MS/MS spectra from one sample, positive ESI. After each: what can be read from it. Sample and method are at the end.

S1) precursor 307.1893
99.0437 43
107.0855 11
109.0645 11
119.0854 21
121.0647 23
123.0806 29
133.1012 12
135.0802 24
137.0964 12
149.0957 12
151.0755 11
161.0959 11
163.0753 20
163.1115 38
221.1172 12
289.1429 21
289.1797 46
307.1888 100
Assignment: Composition C18H27O4+; not identified further. RT 3.6 min.
Assigned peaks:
- 307.1888 C18H27O4+ precursor
- 289.1797 C18H25O3+ (H2O lost)
- 221.1172 C13H17O3+ (C5H10O lost)
- 163.1115 C11H15O+
- 163.0753 C10H11O2+
- 161.0959 C11H13O+
- 151.0755 C9H11O2+
- 149.0957 C10H13O+
- 137.0964 C9H13O+
- 135.0802 C9H11O+
- 133.1012 C10H13+
- 123.0806 C8H11O+
- 121.0647 C8H9O+
- 119.0854 C9H11+
- 109.0645 C7H9O+
- 107.0855 C8H11+
- 99.0437 C5H7O2+

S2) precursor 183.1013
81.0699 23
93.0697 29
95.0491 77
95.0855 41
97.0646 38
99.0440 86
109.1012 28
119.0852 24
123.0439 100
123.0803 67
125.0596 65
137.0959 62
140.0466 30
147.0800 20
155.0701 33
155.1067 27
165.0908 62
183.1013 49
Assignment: Composition C10H15O3+; not identified further. RT 3.6 min.
Assigned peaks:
- 183.1013 C10H15O3+ precursor
- 165.0908 C10H13O2+ (H2O lost)
- 155.1067 C9H15O2+ (CO lost)
- 155.0701 C8H11O3+ (C2H4 lost)
- 147.0800 C10H11O+ (2 H2O lost)
- 140.0466 C7H8O3+•
- 137.0959 C9H13O+ (CH2O2 lost)
- 125.0596 C7H9O2+ (C3H6O lost)
- 123.0803 C8H11O+ (C2H4O2 lost)
- 123.0439 C7H7O2+ (C3H8O lost)
- 119.0852 C9H11+ (CH2O2 + H2O lost)
- 109.1012 C8H13+ (C2H2O3 lost)
- 99.0440 C5H7O2+ (C5H8O lost)
- 97.0646 C6H9O+ (C4H6O2 lost)
- 95.0855 C7H11+ (C3H4O3 lost)
- 95.0491 C6H7O+ (C4H8O2 lost)
- 93.0697 C7H9+ (C3H6O3 lost)
- 81.0699 C6H9+

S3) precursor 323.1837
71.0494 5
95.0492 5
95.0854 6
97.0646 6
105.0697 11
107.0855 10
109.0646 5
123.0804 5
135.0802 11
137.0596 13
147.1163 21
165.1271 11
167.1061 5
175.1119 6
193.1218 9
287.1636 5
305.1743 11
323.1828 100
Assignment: Unknown. RT 3.6 min.

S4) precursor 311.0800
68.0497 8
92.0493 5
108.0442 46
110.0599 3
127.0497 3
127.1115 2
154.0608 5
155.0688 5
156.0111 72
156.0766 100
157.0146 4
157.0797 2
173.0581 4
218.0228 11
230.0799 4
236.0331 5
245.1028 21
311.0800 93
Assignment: Sulfadimethoxine, C12H14N4O4S, [M+H]+, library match (level 2). SMILES COc1cc(NS(=O)(=O)c2ccc(N)cc2)nc(OC)n1 Ambiguous: Sulfadoxine (COc1ncnc(NS(=O)(=O)c2ccc(N)cc2)c1OC) fits too. Class: Benzenoids > Benzene and substituted derivatives. RT 3.6 min.
Assigned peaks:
- 311.0800 C12H15N4O4S+ precursor
- 245.1028 C12H13N4O2+ (H2O2S lost)
- 218.0228 C6H8N3O4S+ (C6H7N lost)
- 156.0766 C6H10N3O2+
- 156.0111 C6H6NO2S+
- 154.0608 C6H8N3O2+
- 127.0497 C5H7N2O2+
- 110.0599 C6H8NO+
- 108.0442 C6H6NO+
- 92.0493 C6H6N+

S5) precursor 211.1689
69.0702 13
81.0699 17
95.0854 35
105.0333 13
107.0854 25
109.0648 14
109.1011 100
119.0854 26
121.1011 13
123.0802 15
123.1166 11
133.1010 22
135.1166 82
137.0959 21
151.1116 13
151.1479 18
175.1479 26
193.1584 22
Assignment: Composition C13H23O2+; not identified further. RT 3.6 min.
Assigned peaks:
- 193.1584 C13H21O+ (H2O lost)
- 175.1479 C13H19+ (2 H2O lost)
- 151.1479 C11H19+ (C2H4O2 lost)
- 151.1116 C10H15O+ (C3H8O lost)
- 137.0959 C9H13O+ (C4H10O lost)
- 135.1166 C10H15+ (C3H8O2 lost)
- 133.1010 C10H13+ (C3H10O2 lost)
- 123.1166 C9H15+ (C4H8O2 lost)
- 123.0802 C8H11O+ (C5H12O lost)
- 121.1011 C9H13+ (C4H10O2 lost)
- 109.1011 C8H13+
- 109.0648 C7H9O+
- 107.0854 C8H11+
- 95.0854 C7H11+
- 81.0699 C6H9+
- 69.0702 C5H9+

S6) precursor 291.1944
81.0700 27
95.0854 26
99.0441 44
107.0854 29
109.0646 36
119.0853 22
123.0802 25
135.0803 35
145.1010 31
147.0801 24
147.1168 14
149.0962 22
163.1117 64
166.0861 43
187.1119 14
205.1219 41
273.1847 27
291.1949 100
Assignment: Composition C18H27O3+; not identified further. RT 3.6 min.
Assigned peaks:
- 291.1949 C18H27O3+ precursor
- 273.1847 C18H25O2+ (H2O lost)
- 205.1219 C13H17O2+ (C5H10O lost)
- 187.1119 C13H15O+
- 163.1117 C11H15O+
- 149.0962 C10H13O+
- 147.1168 C11H15+
- 147.0801 C10H11O+
- 145.1010 C11H13+
- 135.0803 C9H11O+
- 123.0802 C8H11O+
- 119.0853 C9H11+
- 109.0646 C7H9O+
- 107.0854 C8H11+
- 99.0441 C5H7O2+
- 95.0854 C7H11+
- 81.0700 C6H9+

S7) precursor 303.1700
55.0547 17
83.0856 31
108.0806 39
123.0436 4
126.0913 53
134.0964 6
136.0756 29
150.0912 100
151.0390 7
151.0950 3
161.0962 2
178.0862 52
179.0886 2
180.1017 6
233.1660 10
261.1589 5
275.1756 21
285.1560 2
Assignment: Composition C17H23N2O3+; not identified further. RT 3.6 min.
Assigned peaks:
- 275.1756 C16H23N2O2+ (CO lost)
- 261.1589 C15H21N2O2+ (C2H2O lost)
- 180.1017 C10H14NO2+
- 178.0862 C10H12NO2+
- 151.0390 C8H7O3+
- 150.0912 C9H12NO+
- 136.0756 C8H10NO+
- 134.0964 C9H12N+
- 126.0913 C7H12NO+
- 123.0436 C7H7O2+
- 108.0806 C7H10N+
- 83.0856 C6H11+
- 55.0547 C4H7+

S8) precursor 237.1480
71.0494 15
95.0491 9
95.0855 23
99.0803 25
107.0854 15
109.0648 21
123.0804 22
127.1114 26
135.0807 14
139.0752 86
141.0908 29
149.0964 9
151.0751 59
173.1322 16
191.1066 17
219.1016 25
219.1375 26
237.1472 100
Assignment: Composition C14H21O3+; not identified further. RT 3.7 min.
Assigned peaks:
- 237.1472 C14H21O3+ precursor
- 219.1375 C14H19O2+ (H2O lost)
- 191.1066 C12H15O2+ (C2H6O lost)
- 173.1322 C13H17+ (CH2O2 + H2O lost)
- 151.0751 C9H11O2+ (C5H10O lost)
- 149.0964 C10H13O+ (C4H8O2 lost)
- 141.0908 C8H13O2+ (C6H8O lost)
- 139.0752 C8H11O2+ (C6H10O lost)
- 135.0807 C9H11O+
- 127.1114 C8H15O+
- 123.0804 C8H11O+
- 109.0648 C7H9O+
- 107.0854 C8H11+
- 99.0803 C6H11O+
- 95.0855 C7H11+
- 95.0491 C6H7O+
- 71.0494 C4H7O+

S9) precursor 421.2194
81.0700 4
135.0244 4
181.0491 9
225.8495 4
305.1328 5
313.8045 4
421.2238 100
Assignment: No annotation. RT 3.7 min.

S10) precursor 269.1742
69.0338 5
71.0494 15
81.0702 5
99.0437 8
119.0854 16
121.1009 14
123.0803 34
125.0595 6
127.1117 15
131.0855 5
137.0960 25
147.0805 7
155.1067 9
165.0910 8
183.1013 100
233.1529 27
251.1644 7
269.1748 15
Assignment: Composition C15H25O4+; not identified further. RT 3.7 min.
Assigned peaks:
- 269.1748 C15H25O4+ precursor
- 251.1644 C15H23O3+ (H2O lost)
- 233.1529 C15H21O2+ (2 H2O lost)
- 183.1013 C10H15O3+ (C5H10O lost)
- 165.0910 C10H13O2+
- 155.1067 C9H15O2+
- 147.0805 C10H11O+
- 137.0960 C9H13O+
- 131.0855 C10H11+
- 127.1117 C8H15O+
- 125.0595 C7H9O2+
- 123.0803 C8H11O+
- 121.1009 C9H13+
- 119.0854 C9H11+
- 99.0437 C5H7O2+
- 81.0702 C6H9+
- 71.0494 C4H7O+
- 69.0338 C4H5O+

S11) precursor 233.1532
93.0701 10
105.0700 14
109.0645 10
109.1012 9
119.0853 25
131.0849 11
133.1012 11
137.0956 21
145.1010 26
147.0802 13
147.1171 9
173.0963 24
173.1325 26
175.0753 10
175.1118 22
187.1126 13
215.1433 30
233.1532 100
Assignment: Composition C15H21O2+; not identified further. Co-elutes with S10, which gives this ion as a fragment: possibly formed in the source. RT 3.7 min.
Assigned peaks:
- 233.1532 C15H21O2+ precursor
- 215.1433 C15H19O+ (H2O lost)
- 175.1118 C12H15O+ (C3H6O lost)
- 175.0753 C11H11O2+ (C4H10 lost)
- 173.1325 C13H17+ (C2H4O2 lost)
- 173.0963 C12H13O+ (C3H8O lost)
- 147.1171 C11H15+ (C4H6O2 lost)
- 147.0802 C10H11O+ (C5H10O lost)
- 145.1010 C11H13+ (C4H8O2 lost)
- 137.0956 C9H13O+ (C6H8O lost)
- 133.1012 C10H13+
- 131.0849 C10H11+
- 119.0853 C9H11+
- 109.1012 C8H13+
- 109.0645 C7H9O+
- 105.0700 C8H9+
- 93.0701 C7H9+

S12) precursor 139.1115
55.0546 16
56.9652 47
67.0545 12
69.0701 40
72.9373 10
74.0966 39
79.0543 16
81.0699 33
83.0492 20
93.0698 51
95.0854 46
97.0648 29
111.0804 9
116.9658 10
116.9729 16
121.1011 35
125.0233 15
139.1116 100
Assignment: Composition C9H15O+; not identified further. RT 3.7 min.
Assigned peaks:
- 139.1116 C9H15O+ precursor
- 121.1011 C9H13+ (H2O lost)
- 111.0804 C7H11O+ (C2H4 lost)
- 97.0648 C6H9O+ (C3H6 lost)
- 95.0854 C7H11+ (C2H4O lost)
- 93.0698 C7H9+ (C2H6O lost)
- 83.0492 C5H7O+ (C4H8 lost)
- 81.0699 C6H9+ (C3H6O lost)
- 79.0543 C6H7+ (C3H8O lost)
- 69.0701 C5H9+ (C4H6O lost)
- 67.0545 C5H7+ (C4H8O lost)
- 55.0546 C4H7+ (C5H8O lost)
Candidates, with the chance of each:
- 0.05 Trans,cis-2,6-Nonadienal, CCC=CCCC=CC=O as [M+H]+
- 0.05 4-Hydroxynonenal, CCCCCC(O)C=CC=O as [M+H-H2O]+
- 0.03 2-prop-2-enylcyclohexan-1-one, C=CCC1CCCCC1=O as [M+H]+
- 0.87 not listed

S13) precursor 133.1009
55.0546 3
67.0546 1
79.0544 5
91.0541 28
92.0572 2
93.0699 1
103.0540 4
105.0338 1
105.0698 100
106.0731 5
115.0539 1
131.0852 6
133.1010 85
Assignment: Composition C10H13+; not identified further. RT 3.7 min.
Assigned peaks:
- 133.1010 C10H13+ precursor
- 105.0698 C8H9+ (C2H4 lost)
- 91.0541 C7H7+ (C3H6 lost)
- 79.0544 C6H7+ (C4H6 lost)

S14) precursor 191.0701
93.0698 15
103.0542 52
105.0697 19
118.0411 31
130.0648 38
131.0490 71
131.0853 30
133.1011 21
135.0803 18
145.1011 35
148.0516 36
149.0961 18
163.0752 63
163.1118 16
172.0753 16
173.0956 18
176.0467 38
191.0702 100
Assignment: Composition C11H11O3+; not identified further. RT 3.7 min.
Assigned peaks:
- 191.0702 C11H11O3+ precursor
- 176.0467 C10H8O3+•
- 163.0752 C10H11O2+ (CO lost)
- 148.0516 C9H8O2+•
- 135.0803 C9H11O+ (C2O2 lost)
- 131.0490 C9H7O+ (C2H4O2 lost)
- 118.0411 C8H6O+•
- 105.0697 C8H9+ (C3H2O3 lost)
- 103.0542 C8H7+ (C3H4O3 lost)
- 93.0698 C7H9+ (C4H2O3 lost)

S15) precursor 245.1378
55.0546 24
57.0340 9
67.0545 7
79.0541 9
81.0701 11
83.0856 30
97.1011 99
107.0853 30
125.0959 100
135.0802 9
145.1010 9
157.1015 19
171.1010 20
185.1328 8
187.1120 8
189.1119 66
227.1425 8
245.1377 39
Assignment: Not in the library, but it fragments like Diethyl 2-methyl-3-oxosuccinate (CCOC(=O)C(=O)C(C)C(=O)OCC) offset by +42.0470 = +C3H6. 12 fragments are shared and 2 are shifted. Formula C12H20O5, [M+H]+. The formula is firmer than the structure. RT 3.8 min.
Assigned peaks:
- 245.1377 C12H21O5+ precursor
- 189.1119 C9H17O4+ (C3H4O lost)
- 171.1010 C9H15O3+ (C3H6O2 lost)
- 135.0802 C9H11O+
- 125.0959 C8H13O+
- 107.0853 C8H11+
- 97.1011 C7H13+
- 83.0856 C6H11+
- 81.0701 C6H9+
- 79.0541 C6H7+
- 67.0545 C5H7+
- 57.0340 C3H5O+
- 55.0546 C4H7+

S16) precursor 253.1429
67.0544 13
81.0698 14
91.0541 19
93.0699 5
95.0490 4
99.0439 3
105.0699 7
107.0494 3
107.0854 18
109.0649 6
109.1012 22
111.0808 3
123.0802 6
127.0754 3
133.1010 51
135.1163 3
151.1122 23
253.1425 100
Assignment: Composition C14H21O4+; not identified further. RT 3.8 min.
Assigned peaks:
- 253.1425 C14H21O4+ precursor
- 151.1122 C10H15O+
- 135.1163 C10H15+
- 133.1010 C10H13+
- 127.0754 C7H11O2+
- 123.0802 C8H11O+
- 111.0808 C7H11O+
- 109.1012 C8H13+
- 109.0649 C7H9O+
- 107.0854 C8H11+
- 107.0494 C7H7O+
- 105.0699 C8H9+
- 99.0439 C5H7O2+
- 95.0490 C6H7O+
- 93.0699 C7H9+
- 91.0541 C7H7+
- 81.0698 C6H9+
- 67.0544 C5H7+

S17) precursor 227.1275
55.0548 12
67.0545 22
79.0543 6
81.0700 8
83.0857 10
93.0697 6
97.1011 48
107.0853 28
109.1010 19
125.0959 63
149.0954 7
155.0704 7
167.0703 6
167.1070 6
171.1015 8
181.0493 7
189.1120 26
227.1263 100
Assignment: Composition C12H19O4+; not identified further. RT 3.8 min.
Assigned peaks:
- 227.1263 C12H19O4+ precursor
- 189.1120 C9H17O4+ (C3H2 lost)
- 171.1015 C9H15O3+ (C3H4O lost)
- 167.1070 C10H15O2+ (C2H4O2 lost)
- 167.0703 C9H11O3+ (C3H8O lost)
- 155.0704 C8H11O3+ (C4H8O lost)
- 149.0954 C10H13O+ (C2H6O3 lost)
- 125.0959 C8H13O+
- 109.1010 C8H13+
- 107.0853 C8H11+
- 97.1011 C7H13+
- 93.0697 C7H9+
- 83.0857 C6H11+
- 81.0700 C6H9+
- 79.0543 C6H7+
- 67.0545 C5H7+
- 55.0548 C4H7+

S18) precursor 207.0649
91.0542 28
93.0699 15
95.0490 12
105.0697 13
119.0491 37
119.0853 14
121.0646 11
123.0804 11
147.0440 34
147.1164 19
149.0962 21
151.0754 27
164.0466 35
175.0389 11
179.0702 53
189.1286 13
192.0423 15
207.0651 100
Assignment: Composition C11H11O4+; not identified further. RT 3.8 min.
Assigned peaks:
- 207.0651 C11H11O4+ precursor
- 192.0423 C10H8O4+•
- 179.0702 C10H11O3+ (CO lost)
- 175.0389 C10H7O3+ (CH4O lost)
- 164.0466 C9H8O3+•
- 151.0754 C9H11O2+ (C2O2 lost)
- 147.0440 C9H7O2+ (C2H4O2 lost)
- 123.0804 C8H11O+ (C3O3 lost)
- 121.0646 C8H9O+ (C3H2O3 lost)
- 119.0853 C9H11+ (C2O4 lost)
- 119.0491 C8H7O+ (C3H4O3 lost)
- 105.0697 C8H9+
- 95.0490 C6H7O+
- 93.0699 C7H9+
- 91.0542 C7H7+

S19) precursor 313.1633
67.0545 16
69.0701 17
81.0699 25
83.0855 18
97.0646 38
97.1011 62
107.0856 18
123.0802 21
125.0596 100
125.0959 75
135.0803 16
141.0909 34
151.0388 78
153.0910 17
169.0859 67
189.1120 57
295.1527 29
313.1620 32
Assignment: Composition C16H25O6+; not identified further. RT 3.8 min.
Assigned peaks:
- 313.1620 C16H25O6+ precursor
- 295.1527 C16H23O5+ (H2O lost)
- 189.1120 C9H17O4+
- 169.0859 C9H13O3+
- 153.0910 C9H13O2+
- 151.0388 C8H7O3+
- 141.0909 C8H13O2+
- 135.0803 C9H11O+
- 125.0959 C8H13O+
- 125.0596 C7H9O2+
- 123.0802 C8H11O+
- 107.0856 C8H11+
- 97.1011 C7H13+
- 97.0646 C6H9O+
- 83.0855 C6H11+
- 81.0699 C6H9+
- 69.0701 C5H9+
- 67.0545 C5H7+

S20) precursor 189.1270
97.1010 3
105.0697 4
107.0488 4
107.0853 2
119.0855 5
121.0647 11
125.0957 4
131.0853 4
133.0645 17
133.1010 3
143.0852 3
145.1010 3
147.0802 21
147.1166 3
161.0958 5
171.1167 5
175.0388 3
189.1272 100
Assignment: Composition C13H17O+; not identified further. RT 3.8 min.
Assigned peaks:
- 189.1272 C13H17O+ precursor
- 171.1167 C13H15+ (H2O lost)
- 161.0958 C11H13O+ (C2H4 lost)
- 147.1166 C11H15+ (C2H2O lost)
- 147.0802 C10H11O+ (C3H6 lost)
- 145.1010 C11H13+ (C2H4O lost)
- 143.0852 C11H11+ (C2H6O lost)
- 133.1010 C10H13+ (C3H4O lost)
- 133.0645 C9H9O+ (C4H8 lost)
- 131.0853 C10H11+ (C3H6O lost)
- 125.0957 C8H13O+ (C5H4 lost)
- 121.0647 C8H9O+ (C5H8 lost)
- 119.0855 C9H11+ (C4H6O lost)
- 107.0853 C8H11+ (C5H6O lost)
- 107.0488 C7H7O+ (C6H10 lost)
- 105.0697 C8H9+ (C5H8O lost)
- 97.1010 C7H13+ (C6H4O lost)

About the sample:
Organism or sample type: Homo sapiens
Mass spectrometer: Q Exactive
Study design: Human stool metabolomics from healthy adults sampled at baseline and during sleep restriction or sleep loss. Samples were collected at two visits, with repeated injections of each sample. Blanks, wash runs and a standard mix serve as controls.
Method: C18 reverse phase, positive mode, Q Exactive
Time: visit 1
Material: stool
Extract: ethanol-water (9:1)
Treatment: baseline (normal sleep)
Dataset: ONR Primary - Stool
Tags: metabolomics, GNPS, Humans, Sleep
Repository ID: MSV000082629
